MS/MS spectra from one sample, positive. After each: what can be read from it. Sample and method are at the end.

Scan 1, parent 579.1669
89.0604: 4% <C4H9O2+>
123.0456: 5%
127.0401: 3% <C6H7O3+>
163.0408: 2%
167.0724: 2%
175.0382: 2% <C10H7O3+>
181.0492: 8% <C9H9O4+>
205.0471: 15% <C9H10NaO4+>
236.0683: 5%
237.0729: 10% <C10H14NaO5+>
265.1463: 2%
301.0749: 2% <C9H17O11+>
365.0896: 5%
579.1672: 100% <C25H32NaO14+ (precursor)>
Annotation?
Likely formula C25H32O14 ([M+Na]+, ion C25H32NaO14+). Confidence 0.90. Retention time: 124 s.
Possible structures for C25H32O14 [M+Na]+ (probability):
- COc1cc(C(O)C(O)CO)ccc1OC1OC(COC(=O)c2cc(OC)c(O)c(OC)c2)C(O)C(O)C1O (in silico): 0.10
- other: 0.90

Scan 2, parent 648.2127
81.0339: 2%
85.0291: 2%
139.0403: 1%
151.0390: 30% <C8H7O3+>
152.0439: 1%
155.0725: 4%
169.0519: 7%
181.0495: 100% <C9H9O4+>
182.0530: 10%
199.0599: 8% <C9H11O5+>
295.0854: 4%
313.0970: 3%
325.0911: 6% <C15H17O8+>
343.1012: 5% <C15H19O9+>
Identity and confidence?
Likely formula C27H34O17 ([M+NH4]+, ion C27H38NO17+). Confidence 0.99. Retention time: 127 s.

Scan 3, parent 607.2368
85.0291: 2%
137.0611: 2%
151.0406: 2%
179.0716: 2%
181.0499: 7% <C9H9O4+>
185.0442: 1%
189.0523: 53% <C9H10NaO3+>
190.0578: 8%
291.1244: 5% <C16H19O5+>
429.1622: 4% <C16H29O13+ (C12H11Na lost)>
444.1769: 8%
445.1831: 49% <C22H30NaO8+ (C6H10O5 lost)>
446.1858: 13%
607.2361: 100% <C28H40NaO13+ (precursor)>
Identity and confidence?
Likely formula C28H40O13 ([M+Na]+, ion C28H40NaO13+). Confidence 0.93. Retention time: 138 s.
Possible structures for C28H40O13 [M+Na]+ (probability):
- COc1cc(CC(CO)C(CO)Cc2cc(OC)c(OC3OC(CO)C(O)C(O)C3O)c(OC)c2)cc(OC)c1O: 0.45
- COCC(Cc1cc(OC)c(O)c(OC)c1)C(COC1OC(CO)C(O)C(O)C1O)Cc1cc(O)c(O)c(OC)c1: 0.04
- COc1cc(CC(CO)C(COC2OC(CO)C(O)C(O)C2O)Cc2cc(OC)c(O)c(OC)c2)cc(OC)c1O: 0.03
- other: 0.48

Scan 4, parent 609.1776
137.0247: 5%
167.0348: 2%
181.0519: 6%
205.0473: 53% <C9H10NaO4+>
206.0535: 6%
220.0369: 2%
249.1147: 1%
266.0782: 3%
267.0418: 1%
267.0836: 27% <C11H16NaO6+>
268.0914: 5%
365.0830: 8% <C15H18NaO9+>
447.1307: 2%
609.1783: 100% <C26H34NaO15+ (precursor)>
What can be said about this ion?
Likely formula C26H34O15 ([M+Na]+, ion C26H34NaO15+). Confidence 0.95. Retention time: 117 s.
Possible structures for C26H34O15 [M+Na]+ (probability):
- COc1cc(C(=O)OCC2OC(OC(CO)C(O)c3cc(OC)c(O)c(OC)c3)C(O)C(O)C2O)cc(OC)c1O: 0.31
- COc1cc(C(=O)OCC2OC(Oc3c(OC)cc(C(O)C(O)CO)cc3OC)C(O)C(O)C2O)cc(OC)c1O (in silico): 0.11
- other: 0.58

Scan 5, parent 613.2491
147.0459: 13%
155.0701: 20% <C8H11O3+>
167.0703: 47% <C9H11O3+>
175.0752: 53% <C11H11O2+>
181.0520: 11%
181.0861: 44% <C10H13O3+>
193.0889: 12%
301.1111: 13% <C10H21O10+>
329.1373: 18% <C19H21O5+>
346.1406: 16%
347.1489: 100% <C19H23O6+>
348.1583: 22%
421.1857: 38% <C22H29O8+ (C7H12O6 lost)>
422.1959: 11%
What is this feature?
Likely formula C29H40O14 ([M+H]+, ion C29H41O14+). Confidence 0.97. Retention time: 129 s.

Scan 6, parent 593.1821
137.0598: 6% <C8H9O2+>
167.0724: 1%
181.0518: 4%
189.0524: 30% <C9H10NaO3+>
190.0575: 3%
205.0497: 4% <C11H9O4+>
220.0361: 2%
235.0604: 2% <C12H11O5+>
250.0809: 25%
251.0881: 19% <C11H16NaO5+>
252.0941: 1%
301.1108: 3% <C10H21O10+>
365.0834: 11%
593.1823: 100% <C26H34NaO14+ (precursor)>
Which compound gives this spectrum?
Likely formula C26H34O14 ([M+Na]+, ion C26H34NaO14+). Confidence 0.97. Retention time: 132 s.
Possible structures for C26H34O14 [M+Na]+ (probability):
- COc1cc(C(=O)OCC2OC(Oc3c(OC)cc(CC(O)CO)cc3OC)C(O)C(O)C2O)cc(OC)c1O (in silico): 0.19
- other: 0.81

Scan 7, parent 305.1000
85.0284: 12% <C4H5O2+>
99.0441: 11% <C5H7O2+>
123.0441: 9% <C7H7O2+ (C9H10O4 lost)>
127.0392: 10% <C6H7O3+ (C10H10O3 lost)>
137.0599: 70% <C8H9O2+ (C8H8O4 lost)>
138.0632: 8%
139.0391: 100% <C7H7O3+ (C9H10O3 lost)>
140.0428: 9%
147.0440: 15% <C9H7O2+ (C7H10O4 lost)>
155.0340: 20% <C7H7O4+ (C9H10O2 lost)>
179.0705: 17% <C10H11O3+ (C6H6O3 lost)>
181.0497: 20% <C9H9O4+ (C7H8O2 lost)>
202.0633: 8%
275.0879: 11%
Identity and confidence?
Likely formula C16H16O6 ([M+H]+, ion C16H17O6+). Confidence 0.93. Retention time: 121 s.

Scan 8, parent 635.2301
56.9091: 3%
137.0608: 12% <C8H9O2+>
143.8835: 4%
177.0557: 4% <C10H9O3+>
181.0518: 5%
259.0943: 5%
393.9433: 5%
398.1419: 5%
431.4776: 4%
473.1870: 18%
519.0315: 5%
593.2295: 4%
635.2303: 100% <C29H40NaO14+ (precursor)>
Annotation?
Likely formula C29H40O14 ([M+Na]+, ion C29H40NaO14+). This ion alone may not settle the call. Confidence 0.90. Retention time: 128 s.

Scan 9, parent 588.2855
85.0284: 15% <C4H5O2+>
107.0853: 9% <C8H11+>
121.1012: 14% <C9H13+>
153.0910: 10% <C9H13O2+>
163.1116: 38% <C11H15O+>
181.1222: 79% <C11H17O2+>
182.1258: 11%
191.1066: 29% <C12H15O2+>
209.1172: 49% <C12H17O3+>
227.1275: 100% <C12H19O4+>
228.1308: 16%
245.1378: 55% <C12H21O5+>
263.1482: 71% <C12H23O6+>
264.1518: 9%
Which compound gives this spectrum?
Composition C24H46NO15+; not identified further. Confidence 0.93. Retention time: 124 s.

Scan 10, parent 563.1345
85.0292: 9% <C4H5O2+>
106.0302: 7%
123.0454: 6% <C7H7O2+>
124.0408: 11%
137.0615: 6%
139.0408: 7%
167.0728: 21%
181.0522: 29%
205.0475: 70% <C9H10NaO4+>
216.1154: 7%
221.0456: 33% <C11H9O5+>
268.0831: 7%
365.0833: 100% <C15H18NaO9+ (C9H10O5 lost)>
366.0899: 17%
Best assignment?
Likely formula C24H28O14 ([M+Na]+, ion C24H28NaO14+). Likely class: Tannins. Confidence 0.97. Retention time: 137 s.
Possible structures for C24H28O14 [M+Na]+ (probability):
- COc1cc(C(=O)OCC2OC(Oc3c(OC)cc(C(=O)O)cc3OC)C(O)C(O)C2O)cc(OC)c1O: 0.45
- COc1cc(C(=O)OCC2OC(OC(=O)c3cc(OC)c(O)c(OC)c3)C(O)C(O)C2O)cc(OC)c1O: 0.23
- other: 0.32

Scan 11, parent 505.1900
85.0284: 71% <C4H5O2+>
103.0389: 94% <C4H7O3+>
125.0976: 25%
127.0391: 100% <C6H7O3+>
145.0496: 88% <C6H9O4+>
163.0600: 36% <C6H11O5+>
181.0858: 80% <C10H13O3+>
189.1125: 27% <C9H17O4+>
209.0809: 40% <C11H13O4+>
223.0965: 34% <C12H15O4+>
245.1378: 84% <C12H21O5+>
247.0980: 26% <C14H15O4+>
261.1119: 25% <C15H17O4+>
289.1060: 43%
Annotation?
Likely formula C22H32O13 ([M+H]+, ion C22H33O13+). Confidence 0.90. Retention time: 115 s.

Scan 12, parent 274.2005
95.0490: 7% <C6H7O+ (C8H21NO3 lost)>
99.0439: 8% <C5H7O2+ (C9H21NO2 lost)>
125.0976: 7%
141.0548: 9% <C7H9O3+ (C7H19NO lost)>
181.0883: 6%
205.1254: 5%
215.1277: 100% <C11H19O4+ (C3H9N lost)>
216.1312: 16%
223.1331: 12%
234.9550: 6%
239.1266: 6%
241.1434: 12%
244.0957: 21%
274.2006: 53% <C14H28NO4+ (precursor)>
Best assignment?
Composition C14H28NO4+; not identified further. Confidence 0.91. Retention time: 125 s.

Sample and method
Organism or sample type: Homo sapiens
Instrument: Q Exactive
Preparation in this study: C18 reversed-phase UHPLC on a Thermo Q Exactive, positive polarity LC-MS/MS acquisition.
Material: feces
Method: C18 RP-UHPLC, positive mode, Q Exactive
Study: ONR HumanStudy
Repository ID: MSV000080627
